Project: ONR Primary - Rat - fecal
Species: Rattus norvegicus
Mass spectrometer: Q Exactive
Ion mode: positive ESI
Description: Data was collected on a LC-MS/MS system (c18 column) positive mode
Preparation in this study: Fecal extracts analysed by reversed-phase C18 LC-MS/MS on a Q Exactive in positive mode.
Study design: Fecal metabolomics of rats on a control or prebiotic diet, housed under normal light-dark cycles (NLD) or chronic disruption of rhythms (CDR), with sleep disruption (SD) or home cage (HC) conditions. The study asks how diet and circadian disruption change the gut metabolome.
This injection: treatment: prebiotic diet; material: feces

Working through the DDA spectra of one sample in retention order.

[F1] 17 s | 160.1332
55.0548 9 C4H7+ (loss of C4H11NO2)
59.0497 1
60.0812 28 C3H10N+ (loss of C5H8O2)
70.0654 7 C4H8N+ (loss of C4H10O2)
71.0687 1
72.0810 1
72.9373 1
83.0493 6 C5H7O+ (loss of C3H11NO)
84.0808 1
86.0601 1
100.0242 1
101.0597 45 C5H9O2+ (loss of C3H9N)
102.0630 1
105.0033 1
110.0086 1
113.0709 5
113.9636 2
114.0550 5
114.0744 1
114.0913 3 C6H12NO+ (loss of C2H6O)
118.0349 1
119.0190 1
128.0192 6
129.0198 1
133.0345 3
146.0298 1
148.0472 1
160.1333 100 C8H18NO2+ precursor
Best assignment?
Ion formula C8H18NO2+; adduct and structure open.

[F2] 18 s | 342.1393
57.0338 2
61.0288 3
69.0338 9 C4H5O+
70.0655 4
81.0337 5 C5H5O+
84.0809 9
85.0285 100 C4H5O2+
86.0321 2
86.0967 3
91.0391 4
97.0285 25 C5H5O2+
99.0442 5 C5H7O2+
103.0391 4 C4H7O3+
109.0285 9 C6H5O2+
110.0713 2
127.0390 39 C6H7O3+
130.0863 4
145.0496 50 C6H9O4+ (loss of C6H15NO6)
156.0769 1
163.0602 14 C6H11O5+ (loss of C6H13NO5)
169.0497 2
223.0609 1
241.0708 3
247.0801 2
265.1182 3
271.0817 3
289.0915 2
325.1115 1
Identity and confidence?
Likely formula C12H20O10 ([M+NH4]+, ion C12H24NO10+).
Ranked candidates for C12H20O10 [M+NH4]+: bis-fructose 2',1:2,1'-dianhydride, OCC1OC2(COC3(CO2)OC(CO)C(O)C3O)C(O)C1O: 0.11 | OCC1OC(O)C(O)C(O)C1OC1OC2COC(C2O)C1O: 0.10 | OCC1OC2OCC3(OCC(O)C(O)C3O)OC2C(O)C1O: 0.10 | OCC1OC2OC3C(OC(CO)C(O)C3O)OC2C(O)C1O: 0.10 | OCC1OC2OCC3(OC(CO)C(O)C3O)OC2C(O)C1O: 0.09 | something else: 0.50

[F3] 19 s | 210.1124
55.0547 28 C4H7+ (loss of C7H9NO3)
59.0496 5 C3H7O+ (loss of C8H9NO2)
81.0336 3
82.0653 1
83.0493 12 C5H7O+ (loss of C6H9NO2)
84.0809 3
92.0496 1
101.0597 51 C5H9O2+ (loss of C6H7NO)
102.0632 2
109.0761 19
110.0600 100 C6H8NO+ (loss of C5H8O2)
111.0632 2
122.0711 1
128.0703 1
167.1180 2
168.0657 4
210.1122 47 C11H16NO3+ precursor
Best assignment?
Ion formula C11H16NO3+; adduct and structure open.
Ranked candidates for C11H15NO3 [M+H]+: 5-(4-methyl-2-oxo-1-pyridinyl)pentanoic acid, Cc1ccn(CCCCC(=O)O)c(=O)c1: 0.06 | 5-(3-methyl-2-oxo-1-pyridinyl)pentanoic acid, Cc1cccn(CCCCC(=O)O)c1=O: 0.04 | something else: 0.90

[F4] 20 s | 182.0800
57.0340 2
61.0289 2
69.0338 17
69.0702 5
83.0493 6
84.0809 3
85.0286 4
87.0441 22
91.0542 7 C7H7+ (loss of C2H5NO3)
95.0492 3 C6H7O+ (loss of C3H5NO2)
95.0603 2
96.0444 36
99.0440 2
111.0441 4
113.9638 2
119.0491 23 C8H7O+ (loss of CH5NO2)
123.0440 39 C7H7O2+ (loss of C2H5NO)
129.0546 4
131.0189 2
136.0757 100 C8H10NO+ (loss of CH2O2)
137.0794 4
137.1071 4
147.0440 18 C9H7O2+ (loss of H2O + NH3)
154.0348 4
159.0131 7
164.0702 2
165.0547 40 C9H9O3+ (loss of NH3)
182.0805 22 C9H12NO3+ precursor
Identity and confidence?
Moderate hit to Tyrosine, NC(Cc1ccc(O)cc1)C(=O)O; C9H11NO3 as [M+H]+. The formula is firmer than the structure.

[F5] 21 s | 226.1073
55.0547 28 C4H7+ (loss of C7H9NO4)
59.0495 5 C3H7O+ (loss of C8H9NO3)
70.0654 5 C4H8N+ (loss of C7H8O4)
82.0652 5 C5H8N+ (loss of C6H8O4)
83.0493 12 C5H7O+ (loss of C6H9NO3)
84.0809 30 C5H10N+ (loss of C6H6O4)
85.0649 7 C5H9O+ (loss of C6H7NO3)
96.0444 16 C5H6NO+ (loss of C6H10O3)
101.0598 60 C5H9O2+ (loss of C6H7NO2)
102.0632 2
108.0444 43 C6H6NO+ (loss of C5H10O3)
110.0712 4
116.0707 5 C5H10NO2+ (loss of C6H6O2)
125.0709 4
126.0550 85 C6H8NO2+ (loss of C5H8O2)
130.0859 4 C6H12NO2+ (loss of C5H4O2)
135.0918 3
137.1074 3
140.0343 10 C6H6NO3+ (loss of C5H10O)
166.1225 4
179.1180 14
180.1010 6 C10H14NO2+ (loss of CH2O2)
181.1329 3
182.0805 4 C9H12NO3+ (loss of C2H4O)
191.1184 3
208.0962 21 C11H14NO3+ (loss of H2O)
209.1281 12
226.1069 100 C11H16NO4+ precursor
Best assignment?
Likely formula C11H15NO4 ([M+H]+, ion C11H16NO4+).
Ranked candidates for C11H15NO4 [M+H]+: 5-(3-hydroxy-2-methyl-4-oxo-1-pyridinyl)pentanoic acid, Cc1c(O)c(=O)ccn1CCCCC(=O)O: 0.23 | something else: 0.77

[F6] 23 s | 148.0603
56.0500 3 C3H6N+ (loss of C2H4O4)
60.0812 4
69.0336 2
71.9295 1
84.0445 100 C4H6NO+ (loss of CH2O2 + H2O)
84.0809 17
85.0286 2 C4H5O2+ (loss of CH5NO2)
85.0477 3
85.0842 1
88.0393 3
89.9399 3
91.0542 1
102.0550 31 C4H8NO2+ (loss of CH2O2)
106.0498 1
107.9504 4
119.0493 3
125.9611 4
130.0173 2
130.0499 26 C5H8NO3+ (loss of H2O)
130.0863 7
130.9663 6
148.0603 5 C5H10NO4+ precursor
Best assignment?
Level 2: glutamic acid | C5H9NO4 | [M+H]+ | NC(CCC(=O)O)C(=O)O

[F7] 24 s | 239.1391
55.0548 18 C4H7+ (loss of C8H12N2O3)
58.0657 10 C3H8N+ (loss of C9H11NO3)
70.0655 12 C4H8N+ (loss of C8H11NO3)
72.0812 6 C4H10N+ (loss of C8H9NO3)
82.0653 9 C5H8N+ (loss of C7H11NO3)
83.0493 14 C5H7O+ (loss of C7H12N2O2)
84.0809 37 C5H10N+ (loss of C7H9NO3)
101.0598 44 C5H9O2+ (loss of C7H10N2O)
102.0914 8 C5H12NO+ (loss of C7H7NO2)
122.0713 12
130.0865 13 C6H12NO2+ (loss of C6H7NO)
136.0759 8 C8H10NO+ (loss of C4H9NO2)
138.0549 14 C7H8NO2+ (loss of C5H11NO)
138.0914 7 C8H12NO+ (loss of C4H7NO2)
139.0865 26 C7H11N2O+ (loss of C5H8O2)
140.0341 7 C6H6NO3+ (loss of C6H13N)
140.0706 25 C7H10NO2+ (loss of C5H9NO)
148.1121 27 C10H14N+ (loss of C2H5NO3)
159.0806 7 C11H11O+ (loss of CH8N2O2)
162.0917 9 C10H12NO+ (loss of C2H7NO2)
175.1230 41 C11H15N2+ (loss of CH2O2 + H2O)
176.1070 9 C11H14NO+ (loss of CH5NO2)
179.0566 11
211.1443 28 C11H19N2O2+ (loss of CO)
221.1282 11 C12H17N2O2+ (loss of H2O)
222.1131 6 C12H16NO3+ (loss of NH3)
224.0904 22
239.1394 100 C12H19N2O3+ precursor
What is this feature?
Ion formula C12H19N2O3+; adduct and structure open.
Ranked candidates for C12H18N2O3 [M+H]+: 6-amino-2-(4-hydroxyanilino)hexanoic acid, NCCCCC(Nc1ccc(O)cc1)C(=O)O: 0.05 | NC(CCCCNc1ccc(O)cc1)C(=O)O (in silico): 0.04 | NC(CCCCNC(=O)C1C=CC=C1)C(=O)O (in silico): 0.03 | something else: 0.88

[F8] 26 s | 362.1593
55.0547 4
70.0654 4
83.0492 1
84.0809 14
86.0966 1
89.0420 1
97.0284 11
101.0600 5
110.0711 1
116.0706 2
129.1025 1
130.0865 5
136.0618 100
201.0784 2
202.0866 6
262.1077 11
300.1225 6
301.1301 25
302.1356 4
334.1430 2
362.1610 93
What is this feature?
No annotation.

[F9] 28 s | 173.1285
57.0453 3
70.0655 7 C4H8N+ (loss of C4H9NO2)
71.0607 7 C3H7N2+ (loss of C5H10O2)
72.0448 6 C3H6NO+ (loss of C5H11NO)
72.0811 18 C4H10N+ (loss of C4H7NO2)
84.0809 16 C5H10N+ (loss of C3H7NO2)
86.0967 15 C5H12N+ (loss of C3H5NO2)
87.0443 10 C4H7O2+ (loss of C4H10N2)
90.9034 3
100.0758 3
104.0708 3
112.0759 3
113.1074 3
113.9636 3
114.0915 100 C6H12NO+ (loss of C2H5NO)
116.0706 3
128.0701 10 C6H10NO2+ (loss of C2H7N)
128.1071 7 C7H14NO+ (loss of CH3NO)
131.1180 46 C6H15N2O+ (loss of C2H2O)
131.9743 7
148.9766 5
149.9408 9
149.9605 3
149.9793 6
150.0142 3
156.1023 14 C8H14NO2+ (loss of NH3)
156.1385 9
173.1289 16 C8H17N2O2+ precursor
Which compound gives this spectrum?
Ion formula C8H17N2O2+; adduct and structure open.

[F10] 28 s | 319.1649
55.0547 23 C4H7+
70.0655 23 C4H8N+
72.0810 7 C4H10N+
80.0500 9 C5H6N+
83.0494 6 C5H7O+
84.0810 67 C5H10N+
86.0965 7 C5H12N+
94.0652 8 C6H8N+
98.0599 6 C5H8NO+
100.0757 8 C5H10NO+
101.0598 22 C5H9O2+
111.0437 6 C6H7O2+
116.0707 8 C5H10NO2+
121.0648 20 C8H9O+ (loss of C9H14N2O3)
128.0705 6 C6H10NO2+ (loss of C11H13NO2)
130.0497 5 C5H8NO3+ (loss of C12H15NO)
130.0866 23 C6H12NO2+ (loss of C11H11NO2)
148.0602 6 C5H10NO4+ (loss of C12H13N)
148.1119 16 C10H14N+ (loss of C7H9NO4)
158.0933 9
173.1073 41 C11H13N2+ (loss of C6H10O4)
175.1227 24 C11H15N2+ (loss of C6H8O4)
180.1017 5 C10H14NO2+ (loss of C7H9NO2)
201.1028 6 C12H13N2O+ (loss of C5H10O3)
219.1126 10 C12H15N2O2+ (loss of C5H8O2)
300.1470 5
301.1533 5 C17H21N2O3+ (loss of H2O)
319.1647 100 C17H23N2O4+ precursor
Identity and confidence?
Tentative composition C17H23N2O4+.

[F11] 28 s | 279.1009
55.0547 5
56.0499 24 C3H6N+
61.0111 5 C2H5S+
70.0654 12
84.0445 43 C4H6NO+ (loss of C6H13NO4S)
84.0809 14
100.0757 4
101.0596 5
102.0550 9 C4H8NO2+ (loss of C6H11NO3S)
104.0529 77 C4H10NS+ (loss of C6H9NO5)
122.0599 4 C7H8NO+ (loss of C3H11NO4S)
130.0499 21 C5H8NO3+ (loss of C5H11NO2S)
130.0862 4
133.0318 74 C5H9O2S+ (loss of C5H10N2O3)
150.0584 100 C5H12NO2S+ (loss of C5H7NO3)
153.1025 4
161.0707 5
165.1020 3
168.0655 10 C8H10NO3+ (loss of C2H9NO2S)
176.0705 2
179.1180 4
216.0693 8 C9H14NO3S+ (loss of CH5NO2)
232.0829 6
260.0782 6
261.0834 4
261.1221 3
262.0749 7 C10H16NO5S+ (loss of NH3)
279.0983 12 C10H19N2O5S+ precursor
Best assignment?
Neutral formula C10H18N2O5S ([M+H]+); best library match gamma-Glutamylmethionine, SMILES CSCCC(NC(=O)CCC(N)C(=O)O)C(=O)O.

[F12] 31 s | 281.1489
55.0548 10 C4H7+
56.0499 2
70.0655 5 C4H8N+
83.0493 6 C5H7O+ (loss of C9H14N2O3)
84.0809 54 C5H10N+ (loss of C9H11NO4)
85.0843 5
86.0965 2
100.0757 5 C5H10NO+ (loss of C9H11NO3)
101.0597 17 C5H9O2+ (loss of C9H12N2O2)
106.0486 2
120.0812 2
123.0790 2
130.0862 2 C6H12NO2+ (loss of C8H9NO2)
132.0808 2
135.0917 6 C8H11N2+ (loss of C6H10O4)
143.1177 3 C7H15N2O+ (loss of C7H6O3)
150.0927 2
163.0872 10 C9H11N2O+ (loss of C5H10O3)
164.0705 2
176.0705 12 C10H10NO2+ (loss of C4H11NO2)
177.0751 2
180.0660 2
181.0967 17 C9H13N2O2+ (loss of C5H8O2)
182.0808 2
182.1171 2
235.1068 2
263.1385 12 C14H19N2O3+ (loss of H2O)
281.1499 100 C14H21N2O4+ precursor
Identity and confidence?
Likely formula C14H20N2O4 ([M+H]+, ion C14H21N2O4+).
Ranked candidates for C14H20N2O4 [M+H]+: 2-(5-aminopentanoylamino)-3-(4-hydroxyphenyl)propanoic acid, NCCCCC(=O)NC(Cc1ccc(O)cc1)C(=O)O: 0.31 | Val-Tyr, CC(C)C(N)C(=O)NC(Cc1ccc(O)cc1)C(=O)O: 0.08 | something else: 0.61

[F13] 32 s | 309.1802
55.0548 2 C4H7+
70.0653 8 C4H8N+
78.0914 1
84.0808 14 C5H10N+
86.0966 2 C5H12N+
101.0597 3 C5H9O2+
116.0714 2 C5H10NO2+ (loss of C11H15NO2)
119.0637 1
128.0710 1 C6H10NO2+ (loss of C10H15NO2)
130.0861 2 C6H12NO2+ (loss of C10H13NO2)
134.0964 1 C9H12N+ (loss of C7H13NO4)
164.1064 2 C10H14NO+ (loss of C6H11NO3)
166.0975 2
174.0909 2 C11H12NO+ (loss of C5H13NO3)
191.1176 5 C11H15N2O+ (loss of C5H10O3)
192.1018 2 C11H14NO2+ (loss of C5H11NO2)
195.1125 2 C10H15N2O2+ (loss of C6H10O2)
209.0913 1 C10H13N2O3+ (loss of C6H12O)
209.1281 6 C11H17N2O2+ (loss of C5H8O2)
210.0763 2 C10H12NO4+ (loss of C6H13N)
213.1234 8 C10H17N2O3+ (loss of C6H8O)
249.1601 2 C14H21N2O2+ (loss of C2H4O2)
265.1898 1 C15H25N2O2+ (loss of CO2)
279.1712 2 C15H23N2O3+ (loss of CH2O)
282.1889 1
291.1692 15 C16H23N2O3+ (loss of H2O)
292.1189 2
309.1805 100 C16H25N2O4+ precursor
Annotation?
Ion formula C16H25N2O4+; adduct and structure open.

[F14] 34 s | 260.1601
70.0657 14 C4H8N+ (loss of C7H14N2O4)
72.0811 11 C4H10N+ (loss of C7H12N2O4)
83.0606 35 C4H7N2+ (loss of C7H15NO4)
84.0446 78 C4H6NO+ (loss of C7H16N2O3)
84.0809 61 C5H10N+ (loss of C6H12N2O4)
84.9600 10
85.0650 42 C5H9O+ (loss of C6H13N3O3)
86.0964 81 C5H12N+ (loss of C6H10N2O4)
96.0446 48 C5H6NO+ (loss of C6H16N2O3)
101.0598 62 C5H9O2+ (loss of C6H13N3O2)
125.0599 11 C7H9O2+ (loss of C4H13N3O2)
126.0370 9
130.0499 56 C5H8NO3+ (loss of C6H14N2O)
130.0864 17 C6H12NO2+ (loss of C5H10N2O2)
132.1019 43 C6H14NO2+ (loss of C5H8N2O2)
144.1017 15 C7H14NO2+ (loss of C4H8N2O2)
147.0444 18
147.1132 12 C6H15N2O2+ (loss of C5H7NO2)
149.8554 11
158.1172 10 C8H16NO2+ (loss of C3H6N2O2)
168.1015 11 C9H14NO2+ (loss of C2H8N2O2)
196.0974 10 C10H14NO3+ (loss of CH8N2O)
197.1285 60 C10H17N2O2+ (loss of CH5NO2)
214.1071 79 C10H16NO4+ (loss of CH6N2)
237.9090 42
242.1275 11 C11H18N2O4+•
242.1500 100 C11H20N3O3+ (loss of H2O)
243.1339 41 C11H19N2O4+ (loss of NH3)
What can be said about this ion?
Likely formula C11H21N3O4 ([M+H]+, ion C11H22N3O4+).
Ranked candidates for C11H21N3O4 [M+H]+: Gln-Ile, CCC(C)C(NC(=O)C(N)CCC(N)=O)C(=O)O: 0.07 | Gln-Leu, CC(C)CC(NC(=O)C(N)CCC(N)=O)C(=O)O: 0.06 | something else: 0.87

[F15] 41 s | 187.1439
55.9349 6
62.0096 6
68.9710 7
70.0656 14 C4H8N+ (loss of C5H11NO2)
83.0857 13 C6H11+ (loss of C3H8N2O2)
84.0809 11 C5H10N+ (loss of C4H9NO2)
86.0966 67 C5H12N+ (loss of C4H7NO2)
88.0216 67
114.0915 13 C6H12NO+ (loss of C3H7NO)
128.1073 100 C7H14NO+ (loss of C2H5NO)
131.0982 7
142.0865 7 C7H12NO2+ (loss of C2H7N)
145.1334 95 C7H17N2O+ (loss of C2H2O)
163.9411 8
187.1442 15 C9H19N2O2+ precursor
Annotation?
[M+H]+ of C9H18N2O2: N-(5-acetamidopentyl)acetamide, CC(=O)NCCCCCNC(C)=O.
Ranked candidates for C9H18N2O2 [M+H]+: N-(5-acetamidopentyl)acetamide, CC(=O)NCCCCCNC(C)=O: 0.94 | something else: 0.06

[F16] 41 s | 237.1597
55.0548 36 C4H7+ (loss of C9H14N2O2)
59.0496 5 C3H7O+ (loss of C10H14N2O)
70.0656 3 C4H8N+ (loss of C9H13NO2)
83.0492 18 C5H7O+ (loss of C8H14N2O)
84.0808 11 C5H10N+ (loss of C8H11NO2)
84.9599 4
101.0049 2
101.0598 67 C5H9O2+ (loss of C8H12N2)
106.0465 3
137.1074 71 C8H13N2+ (loss of C5H8O2)
138.0550 61 C7H8NO2+ (loss of C6H13N)
148.1122 26 C10H14N+ (loss of C3H7NO2)
158.0967 3
175.1230 21 C11H15N2+ (loss of C2H6O2)
237.1597 100 C13H21N2O2+ precursor
Which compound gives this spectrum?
Ion formula C13H21N2O2+; adduct and structure open.

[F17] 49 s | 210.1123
55.0548 5 C4H7+ (loss of C7H9NO3)
70.0653 3 C4H8N+ (loss of C7H8O3)
89.0419 3
101.0597 8 C5H9O2+ (loss of C6H7NO)
110.0602 8 C6H8NO+ (loss of C5H8O2)
147.1734 3
164.1053 3
164.8789 3
165.0884 4
166.1224 14 C10H16NO+ (loss of CO2)
192.1022 25 C11H14NO2+ (loss of H2O)
210.1124 100 C11H16NO3+ precursor
What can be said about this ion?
Likely formula C11H15NO3 ([M+H]+, ion C11H16NO3+).

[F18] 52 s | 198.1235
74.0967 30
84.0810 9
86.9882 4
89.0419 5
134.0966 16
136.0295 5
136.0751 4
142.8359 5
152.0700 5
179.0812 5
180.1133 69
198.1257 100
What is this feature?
Not annotated.

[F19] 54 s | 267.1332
55.0547 11 C4H7+
72.0812 6 C4H10N+ (loss of C9H9NO4)
74.0604 27 C3H8NO+ (loss of C10H11NO3)
83.0494 5 C5H7O+ (loss of C8H12N2O3)
84.9601 10
85.9125 4
101.0598 31 C5H9O2+ (loss of C8H10N2O2)
120.0810 17 C8H10N+ (loss of C5H9NO4)
125.0708 8 C6H9N2O+ (loss of C7H10O3)
166.0865 34 C9H12NO2+ (loss of C4H7NO2)
167.0816 70 C8H11N2O2+ (loss of C5H8O2)
174.8988 5
192.9111 9
248.8994 7
267.1342 100 C13H19N2O4+ precursor
Identity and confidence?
Likely formula C13H18N2O4 ([M+H]+, ion C13H19N2O4+).
Ranked candidates for C13H18N2O4 [M+H]+: H-Thr-Phe-OH, CC(O)C(N)C(=O)NC(Cc1ccccc1)C(=O)O: 0.30 | something else: 0.70

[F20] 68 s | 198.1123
55.0548 5 C4H7+ (loss of C6H9NO3)
64.9122 4
74.0966 40 C4H12N+ (loss of C6H4O3)
84.0807 6 C5H10N+ (loss of C5H6O3)
89.0421 5
95.0483 4 C6H7O+ (loss of C4H9NO2)
98.0603 18 C5H8NO+ (loss of C5H8O2)
100.0757 9 C5H10NO+ (loss of C5H6O2)
134.0966 5 C9H12N+ (loss of CH2O2 + H2O)
152.1070 19 C9H14NO+ (loss of CH2O2)
180.1022 9 C10H14NO2+ (loss of H2O)
198.1123 100 C10H16NO3+ precursor
Which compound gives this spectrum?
Ion formula C10H16NO3+; adduct and structure open.

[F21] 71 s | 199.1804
51.9356 5
74.0967 100 C4H12N+ (loss of C7H11NO)
89.9969 5
100.0758 37 C5H10NO+ (loss of C6H13N)
125.9620 7
128.9509 30
135.9454 7
146.9614 13
199.1803 37 C11H23N2O+ precursor
Annotation?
Likely formula C11H22N2O ([M+H]+, ion C11H23N2O+).
Ranked candidates for C11H22N2O [M+H]+: 3-cyclohexyl-1,1-diethylurea, CCN(CC)C(=O)NC1CCCCC1: 0.18 | something else: 0.82

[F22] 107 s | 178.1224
58.0657 21 C3H8N+ (loss of C8H8O)
68.9586 4
88.0217 8
91.0543 24 C7H7+ (loss of C4H9NO)
108.8820 4
113.9639 5
119.0491 53 C8H7O+ (loss of C3H9N)
131.9742 5
150.0919 4 C9H12NO+ (loss of C2H4)
153.8823 4
155.9743 8
170.8350 4
178.1224 100 C11H16NO+ precursor
What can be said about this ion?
Ion formula C11H16NO+; adduct and structure open.
Ranked candidates for C11H16NO [M]+: trimethyl(phenacyl)azanium, C[N+](C)(C)CC(=O)c1ccccc1: 0.23 | (3-formylphenyl)methyl-trimethylazanium, C[N+](C)(C)Cc1cccc(C=O)c1: 0.18 | (2-formylphenyl)methyl-trimethylazanium, C[N+](C)(C)Cc1ccccc1C=O: 0.17 | (4-formylphenyl)methyl-trimethylazanium, C[N+](C)(C)Cc1ccc(C=O)cc1: 0.04 | something else: 0.38
